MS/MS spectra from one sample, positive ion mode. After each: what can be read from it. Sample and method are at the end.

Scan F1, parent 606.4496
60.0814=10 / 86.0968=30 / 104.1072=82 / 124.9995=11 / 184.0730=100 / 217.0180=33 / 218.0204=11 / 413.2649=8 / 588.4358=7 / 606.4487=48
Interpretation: lysophosphatidylcholine; LPC 24:1; C32H64NO7P; [M+H]+. The chain is known only by its carbons and double bonds. Observed at 490 s.
Assigned peaks: 606.4487 precursor; 184.0730 C5H15NO4P+; 124.9995 C2H6O4P+; 104.1072 C5H14NO+; 86.0968 C5H12N+; 60.0814 C3H10N+

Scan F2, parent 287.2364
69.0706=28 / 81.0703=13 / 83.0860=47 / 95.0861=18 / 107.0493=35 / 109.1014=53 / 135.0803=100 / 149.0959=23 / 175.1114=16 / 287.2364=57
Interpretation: The ion is C20H31O+. Observed at 491 s.
Assigned peaks: 287.2364 precursor; 175.1114 C12H15O+ (loss of C8H16); 149.0959 C10H13O+ (loss of C10H18); 135.0803 C9H11O+ (loss of C11H20); 109.1014 C8H13+ (loss of C12H18O); 107.0493 C7H7O+ (loss of C13H24); 95.0861 C7H11+ (loss of C13H20O); 83.0860 C6H11+; 81.0703 C6H9+; 69.0706 C5H9+

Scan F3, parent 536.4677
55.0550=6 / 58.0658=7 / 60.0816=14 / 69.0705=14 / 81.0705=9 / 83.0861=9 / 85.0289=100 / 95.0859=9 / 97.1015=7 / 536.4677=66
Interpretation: [M+H]+ of CAR 26:2, C33H61NO4. Observed at 495 s.
Assigned peaks: 536.4677 precursor; 97.1015 C7H13+; 95.0859 C7H11+; 85.0289 C4H5O2+; 83.0861 C6H11+; 81.0705 C6H9+; 69.0705 C5H9+; 60.0816 C3H10N+; 58.0658 C3H8N+; 55.0550 C4H7+

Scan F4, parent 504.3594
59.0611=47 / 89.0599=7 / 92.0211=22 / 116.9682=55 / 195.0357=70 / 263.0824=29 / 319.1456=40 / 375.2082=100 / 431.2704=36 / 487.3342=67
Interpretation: The ion is C30H51NO3P+. Another ion of the same compound would help confirm this. Observed at 497 s.
Assigned peaks: 487.3342 C30H48O3P+ (loss of NH3); 375.2082 C22H32O3P+ (loss of C8H19N); 319.1456 C18H24O3P+ (loss of C12H27N)

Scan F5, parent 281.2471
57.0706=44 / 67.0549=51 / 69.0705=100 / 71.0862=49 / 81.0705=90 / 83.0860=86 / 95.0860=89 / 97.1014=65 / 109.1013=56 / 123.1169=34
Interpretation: The ion is C18H33O2+. Observed at 500 s.
Assigned peaks: 123.1169 C9H15+ (loss of C9H18O2); 109.1013 C8H13+ (loss of C10H20O2); 97.1014 C7H13+ (loss of C11H20O2); 95.0860 C7H11+ (loss of C11H22O2); 83.0860 C6H11+ (loss of C12H22O2); 81.0705 C6H9+; 71.0862 C5H11+; 69.0705 C5H9+; 67.0549 C5H7+; 57.0706 C4H9+

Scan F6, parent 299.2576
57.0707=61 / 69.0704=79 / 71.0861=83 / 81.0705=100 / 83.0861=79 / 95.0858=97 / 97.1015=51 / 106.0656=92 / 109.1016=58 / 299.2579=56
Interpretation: The ion is C18H35O3+. Observed at 501 s.
Candidates, with the chance of each: FA 18:1+1O, CCCCCCCCC1OC1CCCCCCCC(=O)O as [M+H]+: 25%; 9,10-Dihydroxystearic acid, CCCCCCCCC(O)C(O)CCCCCCCC(=O)O as [M+H-H2O]+: 5%; none of these: 70%
Assigned peaks: 299.2579 precursor; 109.1016 C8H13+ (loss of C10H22O3); 97.1015 C7H13+; 95.0858 C7H11+; 83.0861 C6H11+; 81.0705 C6H9+; 71.0861 C5H11+; 69.0704 C5H9+; 57.0707 C4H9+

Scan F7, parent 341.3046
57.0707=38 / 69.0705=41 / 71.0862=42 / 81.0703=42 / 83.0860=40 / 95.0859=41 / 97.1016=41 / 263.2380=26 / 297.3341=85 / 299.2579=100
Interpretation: Ion C21H41O3+, likely [M+H]+ of C21H40O3; structure open. Observed at 502 s.
Assigned peaks: 299.2579 C18H35O3+ (loss of C3H6); 263.2380 C18H31O+ (loss of C3H10O2); 97.1016 C7H13+; 95.0859 C7H11+; 83.0860 C6H11+; 81.0703 C6H9+; 71.0862 C5H11+; 69.0705 C5H9+; 57.0707 C4H9+

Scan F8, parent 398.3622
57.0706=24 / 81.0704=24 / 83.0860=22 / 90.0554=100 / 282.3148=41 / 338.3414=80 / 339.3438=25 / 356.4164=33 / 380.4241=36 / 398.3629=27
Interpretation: Ion C24H48NO3+, likely [M+H]+ of C24H47NO3; structure open. Observed at 512 s.
Assigned peaks: 398.3629 precursor; 338.3414 C22H44NO+ (loss of C2H4O2); 90.0554 C3H8NO2+; 83.0860 C6H11+; 81.0704 C6H9+; 57.0706 C4H9+

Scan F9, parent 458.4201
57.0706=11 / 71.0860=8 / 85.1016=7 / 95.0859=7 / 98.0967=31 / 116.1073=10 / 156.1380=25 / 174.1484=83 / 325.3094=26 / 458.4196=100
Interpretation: The ion is C27H56NO4+. Observed at 514 s.
Candidates for C27H55NO4 [M+H]+, with the chance of each: CCCCCCCCCCCCCCCCCC(=O)OC(C)CN(CC(C)O)CC(C)O (in silico): 12%; none of these: 88%
Assigned peaks: 458.4196 precursor; 174.1484 C9H20NO2+; 156.1380 C9H18NO+; 116.1073 C6H14NO+; 98.0967 C6H12N+; 95.0859 C7H11+; 85.1016 C6H13+; 71.0860 C5H11+; 57.0706 C4H9+

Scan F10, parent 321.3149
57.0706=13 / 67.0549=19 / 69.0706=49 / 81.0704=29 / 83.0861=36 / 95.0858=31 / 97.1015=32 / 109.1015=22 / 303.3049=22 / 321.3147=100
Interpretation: The ion is C22H41O+. Possibly formed in the source. Observed at 516 s.
Assigned peaks: 321.3147 precursor; 303.3049 C22H39+ (loss of H2O); 109.1015 C8H13+; 97.1015 C7H13+; 95.0858 C7H11+; 83.0861 C6H11+; 81.0704 C6H9+; 69.0706 C5H9+; 67.0549 C5H7+; 57.0706 C4H9+

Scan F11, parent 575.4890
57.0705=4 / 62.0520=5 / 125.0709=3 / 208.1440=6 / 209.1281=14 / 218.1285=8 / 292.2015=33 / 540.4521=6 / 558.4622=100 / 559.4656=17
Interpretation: Ion C34H63N4O3+, likely [M+NH4]+ of C34H59N3O3; structure open. Observed at 519 s.
Candidates for C34H59N3O3 [M+NH4]+, with the chance of each: CCCCCCCCCCCCCCCCCC(=O)Nc1cc(NC(=O)C(C)(C)C)cc(NC(=O)C(C)(C)C)c1 (in silico): 17%; none of these: 83%
Assigned peaks: 558.4622 C34H60N3O3+ (loss of NH3); 540.4521 C34H58N3O2+ (loss of H2O + NH3); 218.1285 C12H16N3O+; 209.1281 C11H17N2O2+; 208.1440 C11H18N3O+

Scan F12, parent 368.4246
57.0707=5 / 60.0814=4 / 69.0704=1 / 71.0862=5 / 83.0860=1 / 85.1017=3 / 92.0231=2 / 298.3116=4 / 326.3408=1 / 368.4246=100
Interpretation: The ion is C25H54N+. Class: Organonitrogen compounds. Observed at 519 s.
Candidates, with the chance of each: docosyl(trimethyl)azanium, CCCCCCCCCCCCCCCCCCCCCC[N+](C)(C)C as [M]+: 7%; N-propan-2-yldocosan-1-amine, CCCCCCCCCCCCCCCCCCCCCCNC(C)C as [M+H]+: 5%; none of these: 88%
Assigned peaks: 368.4246 precursor; 85.1017 C6H13+; 83.0860 C6H11+; 71.0862 C5H11+; 69.0704 C5H9+; 60.0814 C3H10N+; 57.0707 C4H9+

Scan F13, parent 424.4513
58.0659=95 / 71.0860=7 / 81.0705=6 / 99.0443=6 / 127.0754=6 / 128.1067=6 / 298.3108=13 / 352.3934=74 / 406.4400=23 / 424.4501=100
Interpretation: The ion is C28H58NO+. Observed at 522 s.
Assigned peaks: 424.4501 precursor; 352.3934 C24H50N+ (loss of C4H8O); 298.3108 C19H40NO+ (loss of C9H18); 128.1067 C7H14NO+; 81.0705 C6H9+; 71.0860 C5H11+; 58.0659 C3H8N+

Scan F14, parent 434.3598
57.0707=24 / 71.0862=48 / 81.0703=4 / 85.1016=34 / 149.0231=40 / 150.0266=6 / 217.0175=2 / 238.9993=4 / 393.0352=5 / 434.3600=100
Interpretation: Ion C25H49NNaO3+, likely [M+Na]+ of C25H49NO3; structure open. Another ion of the same compound would help confirm this. Observed at 528 s.
Assigned peaks: 434.3600 precursor; 85.1016 C6H13+; 81.0703 C6H9+; 71.0862 C5H11+; 57.0707 C4H9+

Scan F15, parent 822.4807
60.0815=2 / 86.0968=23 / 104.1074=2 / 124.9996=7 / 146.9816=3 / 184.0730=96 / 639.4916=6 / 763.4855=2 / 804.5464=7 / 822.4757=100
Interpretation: Unassigned. Observed at 529 s.

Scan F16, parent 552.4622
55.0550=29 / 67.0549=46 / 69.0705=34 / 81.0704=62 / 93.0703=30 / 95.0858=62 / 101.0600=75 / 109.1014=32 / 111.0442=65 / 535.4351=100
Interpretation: Ion formula probably C33H62NO5+. Observed at 530 s.
Assigned peaks: 535.4351 C33H59O5+ (loss of NH3); 111.0442 C6H7O2+; 109.1014 C8H13+; 101.0600 C5H9O2+; 95.0858 C7H11+; 93.0703 C7H9+; 81.0704 C6H9+; 69.0705 C5H9+; 67.0549 C5H7+; 55.0550 C4H7+

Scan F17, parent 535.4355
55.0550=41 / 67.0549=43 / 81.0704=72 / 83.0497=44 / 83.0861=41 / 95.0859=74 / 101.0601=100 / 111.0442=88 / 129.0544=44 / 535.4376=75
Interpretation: The ion is best explained as C33H59O5+. May be an in-source fragment of F16. Observed at 530 s.
Assigned peaks: 535.4376 precursor; 129.0544 C6H9O3+; 111.0442 C6H7O2+; 101.0601 C5H9O2+; 95.0859 C7H11+; 83.0861 C6H11+; 83.0497 C5H7O+; 81.0704 C6H9+; 67.0549 C5H7+; 55.0550 C4H7+

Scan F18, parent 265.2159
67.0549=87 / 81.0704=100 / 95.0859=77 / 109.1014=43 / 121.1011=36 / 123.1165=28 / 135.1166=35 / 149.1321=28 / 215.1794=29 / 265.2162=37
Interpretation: The ion is C17H29O2+. Observed at 531 s.
Assigned peaks: 265.2162 precursor; 215.1794 C16H23+ (loss of CH6O2); 149.1321 C11H17+ (loss of C6H12O2); 135.1166 C10H15+ (loss of C7H14O2); 123.1165 C9H15+ (loss of C8H14O2); 121.1011 C9H13+ (loss of C8H16O2); 109.1014 C8H13+ (loss of C9H16O2); 95.0859 C7H11+ (loss of C10H18O2); 81.0704 C6H9+ (loss of C11H20O2); 67.0549 C5H7+ (loss of C12H22O2)

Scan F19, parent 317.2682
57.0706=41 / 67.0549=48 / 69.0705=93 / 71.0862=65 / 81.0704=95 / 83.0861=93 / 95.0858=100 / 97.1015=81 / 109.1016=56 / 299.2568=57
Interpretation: [M+H]+ of C18H36O4. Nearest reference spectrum 9,10-Dihydroxystearic acid, CCCCCCCCC(O)C(O)CCCCCCCC(=O)O; the fit is partial, so an isomer is as likely. Lipid shorthand: FA 18:0;O2. Chain, branch and double-bond positions are not determined. Observed at 533 s.
Assigned peaks: 109.1016 C8H13+; 97.1015 C7H13+; 95.0858 C7H11+; 83.0861 C6H11+; 81.0704 C6H9+; 71.0862 C5H11+; 69.0705 C5H9+; 67.0549 C5H7+; 57.0706 C4H9+

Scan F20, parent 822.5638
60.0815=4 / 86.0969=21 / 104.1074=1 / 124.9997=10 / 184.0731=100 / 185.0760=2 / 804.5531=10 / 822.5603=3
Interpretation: Ion C46H81NO9P+, likely [M+H]+ of C46H80NO9P; structure open. Observed at 534 s.
Assigned peaks: 822.5603 precursor; 804.5531 C46H79NO8P+ (loss of H2O); 184.0731 C5H15NO4P+; 124.9997 C2H6O4P+; 86.0969 C5H12N+; 60.0815 C3H10N+

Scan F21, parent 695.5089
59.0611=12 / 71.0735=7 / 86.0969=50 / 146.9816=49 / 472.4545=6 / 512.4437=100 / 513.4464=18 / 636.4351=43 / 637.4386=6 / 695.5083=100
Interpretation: Ion C37H73N2NaO6P+, likely [M+Na]+ of C37H73N2O6P; structure open. Class: Sphingolipids. Observed at 535 s.
Assigned peaks: 695.5083 precursor; 512.4437 C32H59NNaO2+ (loss of C5H14NO4P); 146.9816 C2H5NaO4P+; 86.0969 C5H12N+; 59.0611 C2H7N2+

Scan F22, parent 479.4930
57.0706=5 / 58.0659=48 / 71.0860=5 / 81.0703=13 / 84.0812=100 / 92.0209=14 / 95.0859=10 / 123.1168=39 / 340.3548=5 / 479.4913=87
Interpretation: Ion C31H63N2O+, likely [M+H]+ of C31H62N2O; structure open. Observed at 539 s.
Candidates for C31H62N2O [M+H]+, with the chance of each: CCCCCCCCCCCCCCCCCCCCCC(=O)NC1CC(C)(C)NC(C)(C)C1 (in silico): 19%; none of these: 81%
Assigned peaks: 479.4913 precursor; 123.1168 C9H15+; 95.0859 C7H11+; 84.0812 C5H10N+; 81.0703 C6H9+; 71.0860 C5H11+; 58.0659 C3H8N+; 57.0706 C4H9+

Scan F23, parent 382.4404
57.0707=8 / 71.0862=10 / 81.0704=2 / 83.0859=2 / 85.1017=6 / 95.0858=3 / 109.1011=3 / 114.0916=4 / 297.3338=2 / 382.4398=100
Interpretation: The ion is C26H56N+. Class: Organonitrogen compounds. Observed at 548 s.
Assigned peaks: 382.4398 precursor; 85.1017 C6H13+; 83.0859 C6H11+; 71.0862 C5H11+; 57.0707 C4H9+

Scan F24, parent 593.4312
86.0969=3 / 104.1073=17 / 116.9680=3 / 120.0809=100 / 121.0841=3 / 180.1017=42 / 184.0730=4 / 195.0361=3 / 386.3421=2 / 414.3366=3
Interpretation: Ion C37H57N2O4+, likely [M+H]+ of C37H56N2O4; structure open. Class: Carboxylic acids and derivatives. Observed at 551 s.
Candidates for C37H56N2O4 [M+H]+, with the chance of each: CCCCCCCCCCCCCCCCCC(=O)NC(Cc1ccccc1)C(=O)NC(Cc1ccccc1)C(=O)OC (in silico): 15%; none of these: 85%
Assigned peaks: 180.1017 C10H14NO2+; 120.0809 C8H10N+; 104.1073 C5H14NO+

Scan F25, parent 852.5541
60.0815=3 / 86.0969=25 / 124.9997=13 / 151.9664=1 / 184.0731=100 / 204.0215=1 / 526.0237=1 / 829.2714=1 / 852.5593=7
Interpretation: Lipid: PC 42:11 (C50H78NO8P, [M+H]+). Only the total of carbons and double bonds is known. Observed at 553 s.
Assigned peaks: 852.5593 precursor; 184.0731 C5H15NO4P+; 124.9997 C2H6O4P+; 86.0969 C5H12N+

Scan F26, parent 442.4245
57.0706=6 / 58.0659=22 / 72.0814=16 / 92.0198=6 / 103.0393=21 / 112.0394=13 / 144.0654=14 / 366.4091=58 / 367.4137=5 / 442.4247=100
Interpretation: The ion is C27H56NO3+. Observed at 558 s.
Assigned peaks: 442.4247 precursor; 366.4091 C25H52N+ (loss of C2H4O3); 103.0393 C4H7O3+; 72.0814 C4H10N+; 58.0659 C3H8N+; 57.0706 C4H9+

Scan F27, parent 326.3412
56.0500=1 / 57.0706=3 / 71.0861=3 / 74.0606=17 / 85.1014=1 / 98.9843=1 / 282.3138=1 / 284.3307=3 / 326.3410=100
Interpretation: Ion C21H44NO+, likely [M+H]+ of C21H43NO; structure open. Observed at 559 s.
Candidates for C21H43NO [M+H]+, with the chance of each: N-methyl-N-octadecylacetamide, CCCCCCCCCCCCCCCCCCN(C)C(C)=O: 48%; none of these: 52%
Assigned peaks: 326.3410 precursor; 85.1014 C6H13+; 74.0606 C3H8NO+; 71.0861 C5H11+; 57.0706 C4H9+; 56.0500 C3H6N+

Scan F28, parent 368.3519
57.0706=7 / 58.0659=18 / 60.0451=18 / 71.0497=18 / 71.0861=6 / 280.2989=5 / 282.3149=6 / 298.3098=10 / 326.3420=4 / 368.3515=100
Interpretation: The ion is C23H46NO2+. Observed at 561 s.
Assigned peaks: 368.3515 precursor; 326.3420 C21H44NO+ (loss of C2H2O); 71.0861 C5H11+; 71.0497 C4H7O+; 60.0451 C2H6NO+; 58.0659 C3H8N+; 57.0706 C4H9+

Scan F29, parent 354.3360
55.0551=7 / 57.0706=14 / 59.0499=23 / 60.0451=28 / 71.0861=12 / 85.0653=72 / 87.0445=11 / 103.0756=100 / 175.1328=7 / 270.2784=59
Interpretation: The ion is C22H44NO2+. Observed at 562 s.
Assigned peaks: 103.0756 C5H11O2+; 87.0445 C4H7O2+; 85.0653 C5H9O+; 71.0861 C5H11+; 60.0451 C2H6NO+; 59.0499 C3H7O+; 57.0706 C4H9+; 55.0551 C4H7+

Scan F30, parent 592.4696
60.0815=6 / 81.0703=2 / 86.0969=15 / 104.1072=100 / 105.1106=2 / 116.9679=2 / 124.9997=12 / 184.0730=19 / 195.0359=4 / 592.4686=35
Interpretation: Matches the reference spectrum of LPC O-24:1: C32H66NO6P, ion [M+H]+. The chain is known only by its carbons and double bonds. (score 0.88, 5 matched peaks). Observed at 563 s.
Assigned peaks: 592.4686 precursor; 184.0730 C5H15NO4P+; 124.9997 C2H6O4P+; 104.1072 C5H14NO+; 86.0969 C5H12N+

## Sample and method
Species: Homo sapiens
Mass spectrometer: Q-Exactive MS
Study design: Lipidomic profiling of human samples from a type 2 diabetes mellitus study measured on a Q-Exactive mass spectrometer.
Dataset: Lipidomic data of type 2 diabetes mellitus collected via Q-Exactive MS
Tags: metabolomics
MassIVE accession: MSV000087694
